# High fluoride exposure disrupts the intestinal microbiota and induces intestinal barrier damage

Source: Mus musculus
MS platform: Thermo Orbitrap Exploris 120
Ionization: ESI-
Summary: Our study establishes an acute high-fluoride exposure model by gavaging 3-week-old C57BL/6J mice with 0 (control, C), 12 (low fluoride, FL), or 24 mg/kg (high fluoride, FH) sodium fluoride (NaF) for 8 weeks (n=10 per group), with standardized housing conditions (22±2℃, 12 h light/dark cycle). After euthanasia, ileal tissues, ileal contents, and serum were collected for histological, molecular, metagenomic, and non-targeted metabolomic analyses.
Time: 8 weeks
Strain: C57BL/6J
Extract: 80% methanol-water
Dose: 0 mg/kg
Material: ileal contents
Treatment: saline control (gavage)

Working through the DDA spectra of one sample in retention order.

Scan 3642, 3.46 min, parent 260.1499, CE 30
72.0454	5	C3H6NO-
74.0246	94	C2H4NO2-
116.0351	100	C4H6NO3-
242.1403	5
260.1500	33	C12H22NO5- (precursor)
Interpretation: Likely formula C12H23NO5 ([M-H]-, ion C12H22NO5-). Class: Carboxylic acids and derivatives. (p = 0.99)

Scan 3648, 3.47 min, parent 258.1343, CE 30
72.0453	5	C3H6NO-
74.0246	100	C2H4NO2-
116.0350	83	C4H6NO3-
124.0072	4
179.0349	8
221.8423	9
258.1345	13	C12H20NO5- (precursor)
Interpretation: Likely formula C12H21NO5 ([M-H]-, ion C12H20NO5-). Class: Carboxylic acids and derivatives. (p = 0.99)

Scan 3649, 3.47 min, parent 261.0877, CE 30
72.0452	12	C3H6NO-
74.0247	89	C2H4NO2-
75.0283	7
91.0553	6	C7H7-
98.0246	7	C4H4NO2-
116.0351	100	C4H6NO3-
117.0386	15
128.0356	7	C5H6NO3-
132.0455	13	C8H6NO-
137.0607	7	C8H9O2-
199.1342	13
201.0667	9	C11H9N2O2- loss of C2H4O2
243.1220	26
261.0882	15	C13H13N2O4- (precursor)
Interpretation: Likely formula C13H14N2O4 ([M-H]-, ion C13H13N2O4-). (p = 0.94).
Candidates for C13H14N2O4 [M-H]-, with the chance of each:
- 2-acetamido-3-(5-hydroxy-1H-indol-3-yl)propanoic acid, CC(=O)NC(Cc1c[nH]c2ccc(O)cc12)C(=O)O: 0.23
- 2-acetamido-3-(2-oxo-1,3-dihydroindol-3-yl)propanoic acid, CC(=O)NC(CC1C(=O)Nc2ccccc21)C(=O)O: 0.16
- CC(=O)NC(Cc1c[nH]c2cc(O)ccc12)C(=O)O: 0.09
- none of these: 0.52

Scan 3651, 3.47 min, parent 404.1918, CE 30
59.0138	5	C2H3O2-
71.0138	2	C3H3O2-
74.0246	36	C2H4NO2-
89.0243	5	C3H5O3-
101.0242	4	C4H5O3-
113.0243	2	C5H5O3-
119.0348	3	C4H7O4-
124.0072	2
224.1288	21	C12H18NO3-
226.1445	3	C12H20NO3-
386.1809	2	C18H28NO8- loss of H2O
404.1911	100	C18H30NO9- (precursor)
Interpretation: Likely formula C18H31NO9 ([M-H]-, ion C18H30NO9-). (p = 0.98)

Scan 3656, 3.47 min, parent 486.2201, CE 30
128.0352	12	C5H6NO3-
129.0667	10	C5H9N2O2-
130.0871	7	C6H12NO2-
197.0566	6	C8H9N2O4-
197.1294	7	C10H17N2O2-
227.1399	12	C11H19N2O3-
228.1431	8
240.1348	7	C11H18N3O3-
241.1189	78	C11H17N2O4-
276.1349	11	C14H18N3O3-
338.1349	100	C15H20N3O6-
456.2173	9
468.2118	18
486.2271	18
Interpretation: Likely formula C20H33N5O9 ([M-H]-, ion C20H32N5O9-). (p = 0.94)

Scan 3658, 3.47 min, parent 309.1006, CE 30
79.9572	10
80.9651	36	HO3S-
82.9605	2
139.0584	4	C8H11S-
160.8419	2
209.1177	52	C12H17O3- loss of H4O4S
227.1283	30	C12H19O4- loss of H2O3S
265.0642	5
291.0901	5	C12H19O6S- loss of H2O
309.0995	100	C12H21O7S- (precursor)
Interpretation: Composition C12H21O7S-; not identified further. (p = 1.00)

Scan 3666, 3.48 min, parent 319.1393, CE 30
59.0137	5	C2H3O2-
71.0137	10	C3H3O2-
75.0086	31	C2H3O3-
80.9650	2
85.0294	14	C4H5O2-
87.0087	4	C3H3O3-
99.0086	2	C4H3O3-
113.0242	31	C5H5O3-
117.0194	2	C4H5O4-
129.0191	2	C5H5O4-
132.0060	2
157.0139	3	C6H5O5-
301.1287	5	C14H21O7- loss of H2O
319.1388	100	C14H23O8- (precursor)
Interpretation: Likely formula C14H24O8 ([M-H]-, ion C14H23O8-). (p = 0.98)

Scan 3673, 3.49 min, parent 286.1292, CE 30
73.0296	5	C3H5O2-
74.0247	60	C2H4NO2-
79.9573	9
80.9654	6
167.1073	24	C10H15O2-
193.0874	4	C11H13O3- loss of C2H7NO3
194.0827	11	C10H12NO3- loss of C3H8O3
206.0271	8
210.0763	7	C10H12NO4- loss of C3H8O2
211.0974	26	C11H15O4- loss of C2H5NO2
212.0925	100	C10H14NO4- loss of C3H6O2
224.1292	11	C12H18NO3- loss of CH2O3
286.1302	79	C13H20NO6- (precursor)
Interpretation: Composition C13H20NO6-; not identified further. (p = 1.00)

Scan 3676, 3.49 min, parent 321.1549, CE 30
61.9882	11
71.0138	4	C3H3O2-
75.0087	17	C2H3O3-
79.9573	7
80.9651	8
85.0294	11	C4H5O2-
96.9600	4
105.0191	3	C3H5O4-
113.0242	13	C5H5O3-
124.0071	6
157.0141	3	C6H5O5-
241.0508	2
285.1709	2
321.1536	100	C14H25O8- (precursor)
Interpretation: Composition C14H25O8-; not identified further. (p = 1.00)

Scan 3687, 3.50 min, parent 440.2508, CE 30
114.0558	58	C5H8NO2-
130.0620	100	C4H8N3O2-
281.1975	7	C14H25N4O2-
396.2599	12	C19H34N5O4- loss of CO2
440.2505	56	C20H34N5O6- (precursor)
Interpretation: Likely formula C20H35N5O6 ([M-H]-, ion C20H34N5O6-). Class: Polypeptides. (p = 0.99)

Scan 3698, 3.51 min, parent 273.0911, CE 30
74.0249	6	C2H4NO2-
79.9579	5
80.9654	6	HO3S-
84.0089	6	C3H2NO2-
96.9600	5	HO4S-
114.0559	100	C5H8NO2-
130.0875	5	C6H12NO2-
149.0611	5	C9H9O2-
155.0819	17	C7H11N2O2-
158.0279	87	C6H8NO2S-
193.0502	85	C10H9O4- loss of CH8N2S
194.0535	5
229.0993	49
273.0909	39	C11H17N2O4S- (precursor)
Interpretation: Ion formula probably C11H17N2O4S-. (p = 0.51)

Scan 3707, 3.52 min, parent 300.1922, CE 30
73.0406	4	C2H5N2O-
79.9571	5
114.0559	13	C5H8NO2-
124.0069	9
128.0355	4	C5H6NO3-
130.0665	6	C9H8N-
130.0871	79	C6H12NO2-
143.1187	5	C7H15N2O-
169.0978	21	C8H13N2O2-
171.0773	25	C7H11N2O3-
199.1813	16	C11H23N2O-
238.1337	5
256.2026	45	C13H26N3O2- loss of CO2
300.1919	100	C14H26N3O4- (precursor)
Interpretation: Composition C14H26N3O4-; not identified further. (p = 1.00)

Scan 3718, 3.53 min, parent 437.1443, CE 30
55.9095	6
80.9652	43
99.8883	6
152.9949	38
184.1849	6
310.0827	20
313.1075	81	C18H17O5-
325.1074	100	C19H17O5-
337.1064	22
355.1982	9
361.1287	42	C19H21O7- loss of C2H4O3
373.1287	25	C20H21O7- loss of CH2O2 + H2O
391.2844	23
402.0052	9
Interpretation: Composition C21H25O10-; not identified further. (p = 0.98)

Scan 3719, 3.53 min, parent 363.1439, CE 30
61.9884	4
79.9570	5
80.9652	27
158.9388	5
202.9295	8
237.1496	17
287.1282	83	C17H19O4- loss of C2H4O3
317.1390	100	C18H21O5- loss of CH2O2
318.1435	6
319.1205	8
341.2512	5
Interpretation: Composition C19H23O7-; not identified further. (p = 0.98)

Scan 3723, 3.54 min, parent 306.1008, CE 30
61.9880	1
79.9575	1
80.9650	3	HO3S-
98.9349	1
101.0056	1	C4H5OS-
112.9374	1
120.0131	1	C3H6NO2S-
124.0069	4	C2H6NO3S-
175.1171	1
219.1051	5	C10H19O3S- loss of C2HNO3
262.1125	1
288.0894	1
306.1010	100	C12H20NO6S- (precursor)
Interpretation: Composition C12H20NO6S-; not identified further. (p = 0.97)

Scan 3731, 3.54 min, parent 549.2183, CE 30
59.0137	22	C2H3O2-
73.0294	15	C3H5O2-
89.0243	21	C3H5O3-
101.0242	49	C4H5O3-
103.0399	26	C4H7O3-
119.0348	14	C4H7O4-
131.0350	7	C5H7O4-
135.1176	10	C10H15-
143.0348	23	C6H7O4-
145.0503	7	C6H9O4-
163.0609	55	C6H11O5-
179.1074	62	C11H15O2-
205.0713	65	C8H13O6-
223.0972	100	C12H15O4-
Interpretation: Composition C24H37O14-; not identified further. (p = 0.98)

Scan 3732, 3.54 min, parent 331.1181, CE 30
79.9572	5
80.9650	4
130.0872	4
257.1177	60	C16H17O3- loss of C2H2O3
283.0970	17	C17H15O4- loss of CH4O2
287.1327	4
301.1074	29	C17H17O5- loss of CH2O
313.1078	13	C18H17O5- loss of H2O
331.1178	100	C18H19O6- (precursor)
Interpretation: Likely formula C18H20O6 ([M-H]-, ion C18H19O6-). (p = 0.99)

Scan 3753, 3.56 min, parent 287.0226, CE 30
79.9572	8
80.9649	13	HO3S-
207.0660	100	C11H11O4- loss of SO3
241.0814	5
287.0224	94	C11H11O7S- (precursor)
Interpretation: Likely formula C11H12O7S ([M-H]-, ion C11H11O7S-). (p = 0.97).
Candidates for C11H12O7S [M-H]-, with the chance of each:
- O=C1CCC(Cc2ccc(OS(=O)(=O)O)c(O)c2)O1: 0.21
- O=C1CCC(Cc2ccc(O)c(OS(=O)(=O)O)c2)O1: 0.12
- none of these: 0.67

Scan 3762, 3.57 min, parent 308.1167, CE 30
68.0554	1
79.9573	2
80.9651	4	HO3S-
87.0084	1	C3H3O3-
124.0072	4	C2H6NO3S-
170.9131	1
209.1181	1	C12H17O3- loss of H5NO3S
227.1295	1
228.0668	1
272.1511	1
308.1169	100	C12H22NO6S- (precursor)
Interpretation: Likely formula C12H23NO6S ([M-H]-, ion C12H22NO6S-). Class: Fatty Acyls. (p = 0.84).
Candidates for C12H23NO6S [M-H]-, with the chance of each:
- O=C(O)CCCCCCCCC(=O)NCCS(=O)(=O)O (in silico): 0.13
- none of these: 0.87

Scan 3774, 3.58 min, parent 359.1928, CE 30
79.9573	8
80.9652	15
104.0353	37	C3H6NO3-
141.0670	20	C6H9N2O2-
211.1438	7	C11H19N2O2-
250.1558	12	C13H20N3O2-
254.1866	20	C13H24N3O2-
255.1346	15	C12H19N2O4-
268.1662	41	C13H22N3O3- loss of C2H5NO3
280.1660	25	C14H22N3O3- loss of CH5NO3
312.1556	54	C14H22N3O5- loss of CH5NO
316.1895	7
342.1179	8
342.1662	100	C15H24N3O6- loss of NH3
Interpretation: Likely formula C15H28N4O6 ([M-H]-, ion C15H27N4O6-). Class: Carboxylic acids and derivatives. (p = 0.99)

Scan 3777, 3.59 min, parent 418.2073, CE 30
59.0138	5	C2H3O2-
71.0136	2	C3H3O2-
74.0247	51	C2H4NO2-
89.0243	5	C3H5O3-
101.0244	4	C4H5O3-
113.0244	3	C5H5O3-
119.0348	3	C4H7O4-
238.1446	16	C13H20NO3-
240.1613	3
418.2074	100	C19H32NO9- (precursor)
Interpretation: Likely formula C19H33NO9 ([M-H]-, ion C19H32NO9-). (p = 0.99)

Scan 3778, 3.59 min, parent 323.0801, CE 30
80.9651	100	HO3S-
162.8389	18
197.1180	67	C11H17O3-
213.1135	4	C11H17O4-
241.1079	13	C12H17O5- loss of H2O3S
279.0902	14	C11H19O6S- loss of CO2
287.1859	30
323.0790	23	C12H19O8S- (precursor)
Interpretation: Likely formula C12H20O8S ([M-H]-, ion C12H19O8S-). (p = 0.97)

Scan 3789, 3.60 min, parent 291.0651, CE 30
79.9573	5
80.9650	41	HO3S-
86.0247	21	C3H4NO2-
96.9598	13	HO4S-
120.0122	37	C3H6NO2S-
126.0557	21	C6H8NO2-
128.0351	39	C5H6NO3-
153.0665	16	C7H9N2O2-
170.0455	27	C7H8NO4-
171.0772	21	C7H11N2O3-
195.0770	6	C9H11N2O3- loss of CH4O3S
209.1194	24
213.0877	100	C9H13N2O4- loss of CH2O2S
257.0774	7	C10H13N2O6- loss of H2S
Interpretation: Composition C10H15N2O6S-; not identified further. Class: Carboxylic acids and derivatives. (p = 1.00)

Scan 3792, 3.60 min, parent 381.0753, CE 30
79.9572	19
80.9650	8	HO3S-
255.1132	100	C15H15N2O2-
257.1289	4	C15H17N2O2-
301.1183	4	C16H17N2O4- loss of SO3
Interpretation: Formula C16H18N2O7S ([M-H]-), rings plus double bonds: 9. No structure assigned.

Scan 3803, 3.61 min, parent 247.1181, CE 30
59.0138	3
75.0087	65	C2H3O3-
79.9573	15
80.9649	10
111.0816	3
167.0341	3
171.1024	20	C9H15O3- loss of C2H4O3
173.0811	3
185.1179	4	C10H17O3- loss of CH2O3
201.1123	5	C10H17O4- loss of CH2O2
229.1073	3	C11H17O5- loss of H2O
247.1185	100	C11H19O6- (precursor)
Interpretation: [M-H]- of C11H20O6; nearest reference O=C(O)CCCCCCCC(O)C(O)C(=O)O, or a close isomer. In shorthand, FA 11:1;O4.

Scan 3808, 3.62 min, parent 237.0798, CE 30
79.9573	5
80.9651	73	HO3S-
237.0798	100	C9H17O5S- (precursor)
Interpretation: Likely formula C9H18O5S ([M-H]-, ion C9H17O5S-). (p = 1.00).
Candidates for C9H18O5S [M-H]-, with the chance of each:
- CCCCCCOC(=O)CCS(=O)(=O)O (in silico): 0.05
- 1-hydroxy-3-oxononane-1-sulfonic acid, CCCCCCC(=O)CC(O)S(=O)(=O)O: 0.04
- CCCCCCC(CC(=O)O)S(=O)(=O)O (in silico): 0.03
- none of these: 0.88

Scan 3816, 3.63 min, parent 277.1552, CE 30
80.9650	4
91.0552	7	C7H7-
129.1031	47	C6H13N2O-
130.0871	8	C6H12NO2-
141.1031	8	C7H13N2O-
147.0448	14	C9H7O2-
164.0715	14	C9H10NO2-
233.1656	9	C14H21N2O- loss of CO2
277.1550	100	C15H21N2O3- (precursor)
Interpretation: Composition C15H21N2O3-; not identified further. Class: Carboxylic acids and derivatives. (p = 1.00)

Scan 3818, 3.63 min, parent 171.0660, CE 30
109.0657	5	C7H9O- loss of CH2O3
127.0762	100	C7H11O2- loss of CO2
171.0657	4	C8H11O4- (precursor)
Interpretation: Composition C8H11O4-; not identified further. This ion alone may not settle the call. (p = 0.95)

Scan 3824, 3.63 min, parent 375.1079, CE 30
80.9653	4
329.1024	100	C18H17O6- loss of CH2O2
Interpretation: Composition C19H19O8-; not identified further. (p = 0.96)

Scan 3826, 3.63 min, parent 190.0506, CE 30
102.9486	21
143.8649	27
146.0608	100	C9H8NO- loss of CO2
146.9384	8
161.8756	11
172.0400	4	C10H6NO2- loss of H2O
190.0506	29	C10H8NO3- (precursor)
Interpretation: Likely formula C10H9NO3 ([M-H]-, ion C10H8NO3-). Class: Indoles and derivatives. (p = 0.99).
Candidates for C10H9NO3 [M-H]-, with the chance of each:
- (2-oxo-2,3-dihydro-1H-indol-3-yl)acetic acid, O=C(O)CC1C(O)=Nc2ccccc21: 0.33
- 4-hydroxy-1,2-dihydroquinoline-2-carboxylic acid, O=C(O)C1C=C(O)c2ccccc2N1: 0.06
- none of these: 0.61
